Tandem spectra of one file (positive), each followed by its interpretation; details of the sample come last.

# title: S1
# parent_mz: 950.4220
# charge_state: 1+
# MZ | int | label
72.0816 | 101 | C4H10N+
82.0659 | 115 | C5H8N+
84.0451 | 118 | C4H6NO+
96.0451 | 82 | C5H6NO+
98.0607 | 60 | C5H8NO+
126.0555 | 272 | C6H8NO2+
128.0711 | 740 | C6H10NO2+
138.0553 | 1000 | C7H8NO2+
139.0587 | 70 | 
144.0659 | 185 | C6H10NO3+
144.1023 | 306 | C7H14NO2+
168.0659 | 277 | C8H10NO3+
173.0925 | 563 | C7H13N2O3+
174.0962 | 38 | 
186.0766 | 160 | C8H12NO4+
199.1082 | 172 | C9H15N2O3+
204.0871 | 85 | C8H14NO5+
239.1032 | 106 | C11H15N2O4+
244.1297 | 67 | C10H18N3O4+
262.1404 | 237 | C10H20N3O5+
302.1354 | 206 | C12H20N3O6+
329.1719 | 116 | C15H25N2O6+
357.1663 | 38 | 
391.1834 | 138 | 
560.2466 | 60 | 
747.3428 | 271 | 
748.3459 | 99 | 
950.4224 | 794 | precursor
Result: Ion C39H64N7O20+, likely [M+H]+ of C39H63N7O20; structure open. Eluted at 388 s.
Possible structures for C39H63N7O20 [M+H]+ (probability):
Cymbidine A, CC(=O)NC1C(OC2C3COC(O3)C(NC(C)=O)C2OC(C)C(=O)NC(C(=O)NC(CCC(=O)NC(CCCC(N)C(=O)O)C(=O)NC(C)C(=O)O)C(=O)O)C(C)C)OC(CO)C(O)C1O: 0.54
not listed: 0.46

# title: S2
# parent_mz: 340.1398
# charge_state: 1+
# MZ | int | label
70.0660 | 652 | C4H8N+
72.0818 | 45 | C4H10N+
82.0659 | 69 | C5H8N+
91.0549 | 74 | C7H7+
96.0816 | 60 | C6H10N+
97.0292 | 42 | C5H5O2+
107.0498 | 36 | C7H7O+
110.0603 | 52 | C6H8NO+
123.0445 | 42 | C7H7O2+
137.0603 | 131 | C8H9O2+
139.0394 | 32 | C7H7O3+
140.0712 | 35 | C7H10NO2+
142.0869 | 44 | C7H12NO2+ loss of C9H10O5
152.0711 | 47 | C8H10NO2+ loss of C8H12O5
170.0817 | 46 | C8H12NO3+ loss of C8H10O4
179.0708 | 62 | C10H11O3+ loss of C6H11NO4
181.0506 | 39 | C9H9O4+ loss of C7H13NO3
182.0822 | 41 | C9H12NO3+ loss of C7H10O4
188.0923 | 477 | C8H14NO4+ loss of C8H8O3
189.0951 | 33 | 
206.1037 | 42 | C8H16NO5+ loss of C8H6O2
212.0922 | 43 | C10H14NO4+ loss of C6H8O3
304.1562 | 43 | 
322.1296 | 129 | C16H20NO6+ loss of H2O
322.1669 | 154 | 
323.1314 | 33 | 
323.1691 | 38 | 
340.1407 | 1000 | precursor
Result: Ion formula C16H22NO7+; adduct and structure open. Eluted at 389 s.

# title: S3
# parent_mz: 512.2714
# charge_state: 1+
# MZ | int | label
67.0549 | 24 | 
69.0343 | 54 | C4H5O+
69.0707 | 32 | 
81.0706 | 25 | 
85.0292 | 334 | C4H5O2+
91.0549 | 45 | C7H7+
93.0706 | 676 | C7H9+
94.0736 | 51 | 
95.0862 | 123 | C7H11+
97.0291 | 71 | C5H5O2+
107.0862 | 241 | C8H11+
109.0291 | 22 | 
109.1018 | 758 | C8H13+
110.1051 | 60 | 
127.0395 | 90 | C6H7O3+
135.1173 | 1000 | C10H15+
136.1207 | 106 | 
145.0500 | 136 | C6H9O4+
153.1278 | 689 | C10H17O+
154.1313 | 65 | 
163.0609 | 71 | C6H11O5+
279.1598 | 28 | 
297.1706 | 448 | 
298.1738 | 68 | 
315.1812 | 140 | C16H27O6+ loss of C6H15NO6
316.1837 | 27 | 
325.1135 | 81 | 
512.2706 | 44 | precursor
Result: Ion C22H42NO12+, likely [M+NH4]+ of C22H38O12; structure open. Likely class: Prenol lipids. Eluted at 387 s.

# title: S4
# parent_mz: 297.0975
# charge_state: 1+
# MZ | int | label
57.0343 | 26 | 
69.0344 | 89 | C4H5O+
71.0500 | 32 | 
81.0343 | 31 | 
84.0816 | 38 | 
85.0291 | 38 | 
87.0448 | 35 | 
91.0549 | 44 | C7H7+
93.0706 | 133 | C7H9+
97.0291 | 30 | 
107.0500 | 49 | C7H7O+ loss of C7H10O6
107.0862 | 76 | C8H11+ loss of C6H6O7
109.1018 | 86 | C8H13+ loss of C6H4O7
121.0654 | 177 | C8H9O+ loss of C6H8O6
127.0393 | 56 | C6H7O3+ loss of C8H10O4
130.0866 | 30 | 
135.0445 | 1000 | C8H7O2+ loss of C6H10O5
135.1173 | 105 | C10H15+ loss of C4H2O7
136.0480 | 96 | 
149.0238 | 143 | C8H5O3+ loss of C6H12O4
153.0550 | 59 | C8H9O3+ loss of C6H8O4
261.1496 | 37 | 
262.1082 | 37 | 
279.1610 | 36 | 
280.1194 | 31 | 
281.0573 | 29 | 
281.1866 | 27 | 
297.0948 | 102 | precursor
Result: Ion formula C14H17O7+; adduct and structure open. Eluted at 386 s.

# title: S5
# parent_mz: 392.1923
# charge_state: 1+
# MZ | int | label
57.0707 | 90 | C4H9+
69.0343 | 43 | C4H5O+
70.0660 | 250 | 
71.0863 | 151 | C5H11+
81.0343 | 75 | C5H5O+
84.0451 | 83 | 
84.0816 | 141 | 
85.0292 | 147 | C4H5O2+
86.0971 | 106 | 
97.0290 | 83 | C5H5O2+
107.0499 | 175 | C7H7O+
109.0289 | 43 | C6H5O2+
121.0652 | 87 | C8H9O+
126.0556 | 68 | 
127.0393 | 101 | C6H7O3+
129.0553 | 199 | C6H9O3+
137.0597 | 156 | C8H9O2+
147.0442 | 50 | C9H7O2+
149.0238 | 1000 | C8H5O3+
150.0271 | 506 | 
153.0551 | 43 | C8H9O3+
163.0754 | 82 | C10H11O2+
167.0340 | 162 | C8H7O4+
167.0706 | 194 | C9H11O3+
168.0379 | 43 | 
195.0655 | 144 | C10H11O4+ loss of C7H19NO5
195.1020 | 136 | C11H15O3+ loss of C6H15NO6
213.1131 | 414 | C11H17O4+ loss of C6H13NO5
Result: Ion formula C17H30NO9+; adduct and structure open. Eluted at 392 s.

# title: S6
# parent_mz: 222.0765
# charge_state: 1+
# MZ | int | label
67.0550 | 20 | 
69.0343 | 52 | C4H5O+ loss of C7H7NO3
86.0608 | 46 | C4H8NO+ loss of C7H4O3
95.0499 | 55 | C6H7O+ loss of C5H5NO3
129.1391 | 50 | 
148.0762 | 29 | 
151.0394 | 83 | C8H7O3+ loss of C3H5NO
176.0711 | 100 | C10H10NO2+ loss of CH2O2
194.0817 | 1000 | C10H12NO3+ loss of CO
195.0850 | 173 | 
206.0455 | 51 | C10H8NO4+ loss of CH4
222.0767 | 150 | precursor
Result: Ion C11H12NO4+, likely [M+H]+ of C11H11NO4; structure open. Eluted at 390 s.

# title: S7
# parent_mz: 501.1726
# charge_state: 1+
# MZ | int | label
70.0660 | 96 | C4H8N+
81.0343 | 189 | C5H5O+
86.0972 | 108 | C5H12N+
87.0561 | 177 | C3H7N2O+
91.0550 | 210 | C7H7+
95.0499 | 128 | C6H7O+
97.0291 | 101 | C5H5O2+
106.0659 | 121 | C7H8N+
109.0290 | 96 | C6H5O2+
110.0608 | 104 | C6H8NO+
117.0706 | 92 | C9H9+
127.0394 | 90 | C6H7O3+
133.0612 | 256 | C4H9N2O3+
134.0605 | 472 | C8H8NO+
136.0398 | 99 | C7H6NO2+
136.0761 | 120 | C8H10NO+
145.0653 | 125 | C10H9O+
150.0553 | 95 | C8H8NO2+
162.0551 | 162 | C9H8NO2+
177.0664 | 350 | C9H9N2O2+
178.0503 | 218 | C9H8NO3+
179.0823 | 380 | C9H11N2O2+
223.0719 | 164 | C10H11N2O4+
465.1520 | 1000 | C21H25N2O10+ loss of 2 H2O
466.1559 | 274 | 
483.1622 | 552 | C21H27N2O11+ loss of H2O
484.1654 | 148 | 
501.1678 | 494 | 
Result: Ion C21H29N2O12+; neutral C21H28N2O12, RDBE 9; structure open. Eluted at 385 s.

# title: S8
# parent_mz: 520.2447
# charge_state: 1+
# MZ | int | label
56.0503 | 61 | C3H6N+
70.0659 | 85 | C4H8N+
84.0451 | 130 | C4H6NO+
86.0971 | 1000 | C5H12N+
102.0556 | 326 | C4H8NO2+
104.0536 | 143 | C4H10NS+
129.0665 | 124 | C5H9N2O2+
133.0325 | 119 | C5H9O2S+
141.0661 | 159 | C6H9N2O2+
150.0587 | 345 | C5H12NO2S+
157.1340 | 321 | C8H17N2O+
159.0767 | 203 | C6H11N2O3+
167.0823 | 75 | C8H11N2O2+
185.1289 | 300 | C9H17N2O2+
187.0718 | 289 | C7H11N2O4+
205.0485 | 60 | 
213.0881 | 67 | C9H13N2O4+
242.1512 | 105 | C11H20N3O3+
258.1095 | 56 | C10H16N3O5+
261.0916 | 108 | 
271.0976 | 64 | 
279.1034 | 57 | C18H15O3+
318.1112 | 47 | 
336.1220 | 114 | 
343.1981 | 33 | 
371.1933 | 352 | C16H27N4O6+ loss of C5H11NO2S
372.1965 | 73 | 
520.2463 | 740 | precursor
Result: Ion C21H38N5O8S+, likely [M+H]+ of C21H37N5O8S; structure open. Likely class: Polypeptides. Eluted at 391 s.

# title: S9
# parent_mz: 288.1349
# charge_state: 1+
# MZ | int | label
83.0611 | 23 | 
91.0551 | 28 | 
95.0612 | 51 | C5H7N2+ loss of C10H11NO3
105.0705 | 120 | C8H9+ loss of C7H9N3O3
110.0719 | 1000 | C5H8N3+ loss of C10H10O3
111.0753 | 53 | 
120.0810 | 41 | C8H10N+ loss of C7H8N2O3
123.0446 | 31 | 
156.0772 | 427 | C6H10N3O2+ loss of C9H8O
157.0810 | 26 | 
166.0873 | 38 | 
242.1300 | 97 | C14H16N3O+ loss of CH2O2
242.1753 | 52 | 
270.1241 | 37 | 
288.1351 | 339 | precursor
Result: Ion formula C15H18N3O3+; adduct and structure open. Likely class: Carboxylic acids and derivatives. Eluted at 388 s.

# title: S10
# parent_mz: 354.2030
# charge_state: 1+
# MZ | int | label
58.0661 | 114 | C3H8N+
60.0818 | 36 | C3H10N+
82.0658 | 30 | C5H8N+
84.0816 | 62 | C5H10N+
94.0658 | 22 | C6H8N+
100.0764 | 156 | C5H10NO+
107.0498 | 62 | C7H7O+
117.1029 | 137 | C5H13N2O+
118.0868 | 97 | C5H12NO2+
134.0971 | 21 | C9H12N+
146.0968 | 50 | C10H12N+
148.1125 | 61 | C10H14N+
150.0555 | 42 | C8H8NO2+
160.1123 | 35 | C11H14N+ loss of C6H14N2O5
163.1231 | 77 | C10H15N2+ loss of C7H13NO5
203.1189 | 23 | C12H15N2O+ loss of C5H13NO4
208.1341 | 20 | C12H18NO2+ loss of C5H10N2O3
231.1136 | 25 | 
236.1284 | 31 | C13H18NO3+ loss of C4H10N2O2
249.0874 | 19 | 
249.1243 | 28 | C13H17N2O3+ loss of C4H11NO2
277.1184 | 22 | 
290.1869 | 20 | C16H24N3O2+ loss of CH2O2 + H2O
295.1774 | 26 | 
308.1977 | 81 | C16H26N3O3+ loss of CH2O2
336.1928 | 177 | C17H26N3O4+ loss of H2O
337.1963 | 57 | 
354.2036 | 1000 | precursor
Result: Formula only (level 4): C17H27N3O5, [M+H]+. Eluted at 388 s.

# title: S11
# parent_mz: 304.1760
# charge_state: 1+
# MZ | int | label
69.0342 | 183 | C4H5O+
70.0658 | 70 | 
79.0548 | 169 | C6H7+
81.0341 | 144 | C5H5O+
81.0705 | 125 | C6H9+
85.0292 | 317 | C4H5O2+
86.0606 | 166 | 
87.0446 | 107 | C4H7O2+
97.0289 | 132 | C5H5O2+
97.1017 | 120 | C7H13+
107.0498 | 1000 | C7H7O+ loss of C7H19NO5
107.0861 | 807 | C8H11+ loss of C6H15NO6
108.0528 | 70 | 
109.0655 | 127 | C7H9O+ loss of C7H17NO5
112.0764 | 70 | 
121.0653 | 69 | C8H9O+ loss of C6H17NO5
122.0604 | 252 | 
125.0965 | 181 | C8H13O+ loss of C6H13NO5
127.0393 | 139 | C6H7O3+ loss of C8H19NO3
137.0604 | 201 | C8H9O2+ loss of C6H17NO4
138.0915 | 148 | 
143.1069 | 246 | C8H15O2+ loss of C6H11NO4
150.0558 | 220 | C8H8NO2+ loss of C6H18O4
188.0729 | 121 | 
251.1273 | 143 | 
259.1446 | 165 | 
269.1372 | 147 | 
287.1411 | 319 | 
Result: Ion formula C14H26NO6+; adduct and structure open. Eluted at 380 s.

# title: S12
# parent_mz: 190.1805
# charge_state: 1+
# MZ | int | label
57.0709 | 10 | C4H9+ loss of C6H15NO2
70.0659 | 85 | 
81.0342 | 25 | 
88.0764 | 167 | 
89.0796 | 12 | 
91.0548 | 15 | 
93.0705 | 13 | C7H9+ loss of C3H15NO2
102.0920 | 40 | 
105.0705 | 18 | 
106.0869 | 97 | 
107.0851 | 14 | 
117.0702 | 11 | 
119.0860 | 10 | 
131.0496 | 12 | 
131.0861 | 49 | 
133.1017 | 37 | 
135.0809 | 12 | 
145.1015 | 28 | 
146.0604 | 19 | 
146.1542 | 14 | 
149.0238 | 40 | 
161.0712 | 10 | 
163.0755 | 10 | 
172.1701 | 85 | C10H22NO+ loss of H2O
173.0947 | 11 | 
173.1328 | 22 | 
173.1735 | 16 | 
190.1806 | 1000 | precursor
Result: Ion formula C10H24NO2+; adduct and structure open. Eluted at 391 s.

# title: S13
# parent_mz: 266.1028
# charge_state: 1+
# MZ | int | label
67.0550 | 26 | 
69.0342 | 31 | 
84.0452 | 52 | C4H6NO+ loss of C9H10O4
91.0548 | 29 | 
97.0290 | 63 | C5H5O2+ loss of C8H11NO3
105.0704 | 36 | 
107.0497 | 44 | C7H7O+ loss of C6H9NO4
109.0653 | 37 | 
114.0555 | 47 | C5H8NO2+ loss of C8H8O3
119.0735 | 42 | 
127.0395 | 27 | 
137.0602 | 1000 | C8H9O2+ loss of C5H7NO3
138.0638 | 104 | 
142.0501 | 57 | C6H8NO3+ loss of C7H8O2
152.0709 | 68 | C8H10NO2+ loss of C5H6O3
161.0603 | 43 | C10H9O2+ loss of C3H7NO3
162.0917 | 31 | 
166.0863 | 27 | 
173.0717 | 45 | 
178.0635 | 57 | 
178.0868 | 102 | C10H12NO2+ loss of C3H4O3
193.0862 | 38 | 
206.0816 | 217 | C11H12NO3+ loss of C2H4O2
207.0652 | 36 | 
207.1137 | 35 | 
220.0975 | 156 | C12H14NO3+ loss of CH2O2
248.0922 | 50 | C13H14NO4+ loss of H2O
266.1029 | 101 | precursor
Result: Ion formula C13H16NO5+; adduct and structure open. Eluted at 388 s.

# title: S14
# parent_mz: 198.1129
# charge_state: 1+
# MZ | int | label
58.0661 | 52 | C3H8N+ loss of C7H8O3
71.0500 | 48 | C4H7O+ loss of C6H9NO2
72.0453 | 70 | C3H6NO+ loss of C7H10O2
74.0973 | 1000 | C4H12N+ loss of C6H4O3
79.0551 | 57 | C6H7+ loss of C4H9NO3
81.0706 | 64 | C6H9+ loss of C4H7NO3
83.0864 | 85 | C6H11+ loss of C4H5NO3
93.0706 | 96 | C7H9+ loss of C3H7NO3
95.0499 | 95 | C6H7O+ loss of C4H9NO2
97.0656 | 63 | C6H9O+ loss of C4H7NO2
100.0765 | 311 | C5H10NO+ loss of C5H6O2
105.0705 | 70 | C8H9+ loss of C2H7NO3
107.0861 | 48 | C8H11+ loss of C2H5NO3
109.0653 | 55 | C7H9O+ loss of C3H7NO2
109.0769 | 57 | 
115.0873 | 107 | 
121.0764 | 157 | 
135.0808 | 66 | C9H11O+ loss of CH5NO2
135.0920 | 118 | 
138.0917 | 69 | C8H12NO+ loss of C2H4O2
150.0915 | 53 | C9H12NO+ loss of CH4O2
152.0706 | 66 | C8H10NO2+ loss of C2H6O
152.1074 | 265 | C9H14NO+ loss of CH2O2
163.0872 | 229 | 
180.1025 | 102 | C10H14NO2+ loss of H2O
180.1215 | 64 | 
181.0987 | 163 | 
198.1130 | 322 | precursor
Result: Ion formula C10H16NO3+; adduct and structure open. Eluted at 389 s.

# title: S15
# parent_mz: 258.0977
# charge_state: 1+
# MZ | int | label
73.0657 | 50 | C4H9O+ loss of C7H7NO5
101.0606 | 54 | C5H9O2+ loss of C6H7NO4
103.0548 | 44 | C8H7+ loss of C3H9NO6
107.0498 | 1000 | C7H7O+ loss of C4H9NO5
108.0531 | 104 | 
109.0653 | 46 | C7H9O+ loss of C4H7NO5
121.0654 | 56 | C8H9O+ loss of C3H7NO5
126.0557 | 48 | 
131.0498 | 183 | C9H7O+ loss of C2H9NO5
133.0654 | 312 | C9H9O+ loss of C2H7NO5
139.0754 | 56 | C8H11O2+ loss of C3H5NO4
144.0812 | 661 | 
145.0851 | 65 | 
154.1229 | 45 | 
161.0603 | 626 | C10H9O2+ loss of CH7NO4
162.0637 | 80 | 
167.0710 | 200 | C9H11O3+ loss of C2H5NO3
170.0580 | 117 | C8H10O4+•
177.0549 | 189 | C10H9O3+ loss of CH7NO3
195.0658 | 585 | C10H11O4+ loss of CH5NO2
196.0695 | 86 | 
200.1284 | 46 | 
205.0502 | 559 | C11H9O4+ loss of 2 H2O + NH3
206.0536 | 95 | 
214.1435 | 48 | 
217.0979 | 213 | 
223.0608 | 273 | C11H11O5+ loss of H2O + NH3
241.0709 | 65 | C11H13O6+ loss of NH3
Result: Ion formula C11H16NO6+; adduct and structure open. Eluted at 385 s.

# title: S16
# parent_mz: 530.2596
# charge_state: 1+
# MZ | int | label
70.0661 | 33 | C4H8N+
72.0817 | 27 | C4H10N+
84.0815 | 17 | C5H10N+
86.0973 | 35 | C5H12N+
107.0494 | 9 | 
136.0762 | 19 | C8H10NO+
154.0850 | 9 | 
155.0430 | 61 | C4H8N2NaO3+
164.0688 | 31 | C7H11NNaO2+
204.0638 | 44 | C9H11NNaO3+
234.1584 | 9 | 
253.1530 | 47 | C11H22N2NaO3+
254.1564 | 8 | 
327.1326 | 9 | 
370.2110 | 148 | 
371.2141 | 39 | 
397.2219 | 18 | 
398.2083 | 24 | 
415.2333 | 22 | C20H32N4NaO4+ loss of C4H5NO3
416.2176 | 82 | C20H31N3NaO5+ loss of C4H6N2O2
417.2181 | 17 | 
425.2546 | 18 | 
441.2484 | 319 | C22H34N4NaO4+ loss of C2H3NO3
442.2514 | 110 | 
513.2346 | 99 | C24H34N4NaO7+ loss of NH3
514.2390 | 34 | 
530.2604 | 1000 | precursor
Result: Ion C24H37N5NaO7+, likely [M+Na]+ of C24H37N5O7; structure open. Likely class: Polypeptides. Eluted at 382 s.

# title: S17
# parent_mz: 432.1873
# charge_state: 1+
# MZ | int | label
69.0342 | 115 | C4H5O+
70.0659 | 202 | 
72.0815 | 147 | 
81.0343 | 230 | C5H5O+
84.0815 | 69 | 
85.0291 | 232 | C4H5O2+
86.0973 | 203 | 
97.0290 | 136 | C5H5O2+
99.0446 | 110 | C5H7O2+
107.0498 | 1000 | C7H7O+
109.0290 | 322 | C6H5O2+
110.0715 | 43 | 
111.0447 | 41 | C6H7O2+
120.0814 | 33 | 
121.0650 | 36 | 
127.0396 | 397 | C6H7O3+
137.0602 | 51 | C8H9O2+
145.0496 | 34 | 
154.0872 | 37 | 
163.0755 | 45 | C10H11O2+
166.0616 | 45 | 
187.0603 | 172 | C8H11O5+
229.0716 | 46 | C10H13O6+
235.0968 | 38 | 
253.1072 | 64 | 
271.0963 | 51 | 
414.1616 | 45 | 
432.1853 | 419 | precursor
Result: Ion formula C19H30NO10+; adduct and structure open. Eluted at 380 s.

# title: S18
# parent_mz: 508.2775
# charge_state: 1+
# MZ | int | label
72.0816 | 413 | C4H10N+
86.0972 | 415 | C5H12N+
87.0559 | 34 | 
91.0550 | 34 | 
119.0498 | 48 | C8H7O+
133.0613 | 166 | C4H9N2O3+
136.0761 | 1000 | C8H10NO+
137.0796 | 83 | 
147.0447 | 32 | 
185.1654 | 218 | C10H21N2O+
186.1685 | 27 | 
213.1604 | 154 | C11H21N2O2+
249.1597 | 36 | 
262.0716 | 24 | 
279.0987 | 59 | C13H15N2O5+
296.1250 | 493 | C13H18N3O5+
297.1280 | 73 | 
331.2023 | 26 | 
376.2241 | 128 | C20H30N3O4+ loss of C4H8N2O3
377.2243 | 26 | 
508.2784 | 182 | precursor
Result: Ion C24H38N5O7+, likely [M+H]+ of C24H37N5O7; structure open. Likely class: Polypeptides. Eluted at 381 s.

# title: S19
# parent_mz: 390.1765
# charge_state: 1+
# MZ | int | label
57.0708 | 71 | C4H9+
69.0344 | 70 | C4H5O+
70.0660 | 219 | 
71.0864 | 141 | C5H11+
81.0342 | 130 | C5H5O+
84.0816 | 98 | 
85.0291 | 177 | C4H5O2+
86.0973 | 46 | 
97.0292 | 80 | C5H5O2+
99.0448 | 45 | C5H7O2+
107.0498 | 696 | C7H7O+
108.0534 | 44 | 
109.0291 | 147 | C6H5O2+
116.0711 | 33 | 
120.0811 | 36 | 
127.0395 | 189 | C6H7O3+
137.0601 | 98 | C8H9O2+
141.1024 | 103 | 
143.0343 | 134 | C6H7O4+
145.0497 | 34 | 
149.0238 | 1000 | C8H5O3+
167.0343 | 147 | C8H7O4+
169.0976 | 94 | 
187.0606 | 192 | C8H11O5+
211.1448 | 49 | 
213.1233 | 93 | 
229.1551 | 81 | 
284.1613 | 169 | 
Result: Ion formula C17H28NO9+; adduct and structure open. Eluted at 381 s.

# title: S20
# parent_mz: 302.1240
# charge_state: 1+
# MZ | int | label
69.0343 | 101 | C4H5O+
81.0343 | 86 | C5H5O+
85.0291 | 723 | C4H5O2+
95.0497 | 57 | C6H7O+
97.0291 | 349 | C5H5O2+
107.0498 | 236 | C7H7O+ loss of C6H13NO6
108.0812 | 70 | C7H10N+ loss of C6H10O7
109.0291 | 120 | C6H5O2+ loss of C7H15NO5
122.0602 | 50 | C7H8NO+ loss of C6H12O6
125.0600 | 65 | C7H9O2+ loss of C6H11NO5
126.0919 | 52 | C7H12NO+ loss of C6H8O6
127.0395 | 197 | C6H7O3+ loss of C7H13NO4
136.0763 | 107 | C8H10NO+ loss of C5H10O6
137.0602 | 348 | C8H9O2+ loss of C5H11NO5
140.0710 | 433 | C7H10NO2+ loss of C6H10O5
141.0546 | 62 | C7H9O3+ loss of C6H11NO4
144.1022 | 58 | C7H14NO2+ loss of C6H6O5
145.0502 | 144 | C6H9O4+ loss of C7H11NO3
152.0708 | 152 | C8H10NO2+ loss of C5H10O5
154.0864 | 66 | C8H12NO2+ loss of C5H8O5
164.0710 | 217 | C9H10NO2+ loss of C4H10O5
178.0868 | 129 | C10H12NO2+ loss of C3H8O5
182.0817 | 1000 | C9H12NO3+ loss of C4H8O4
183.0858 | 111 | 
197.0383 | 263 | 
206.0818 | 386 | C11H12NO3+ loss of C2H8O4
207.0846 | 54 | 
248.0925 | 83 | C13H14NO4+ loss of 3 H2O
Result: Ion C13H20NO7+, likely [M+H]+ of C13H19NO7; structure open. Eluted at 390 s.
Possible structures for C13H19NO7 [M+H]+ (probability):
CCC1=C(C)C(=O)N(C2OC(CO)C(O)C(O)C2O)C1=O: 0.20
not listed: 0.80

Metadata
Sample origin: Cyrtopodium glutiniferum
Mass spectrometer: Q Exactive Plus
Preparation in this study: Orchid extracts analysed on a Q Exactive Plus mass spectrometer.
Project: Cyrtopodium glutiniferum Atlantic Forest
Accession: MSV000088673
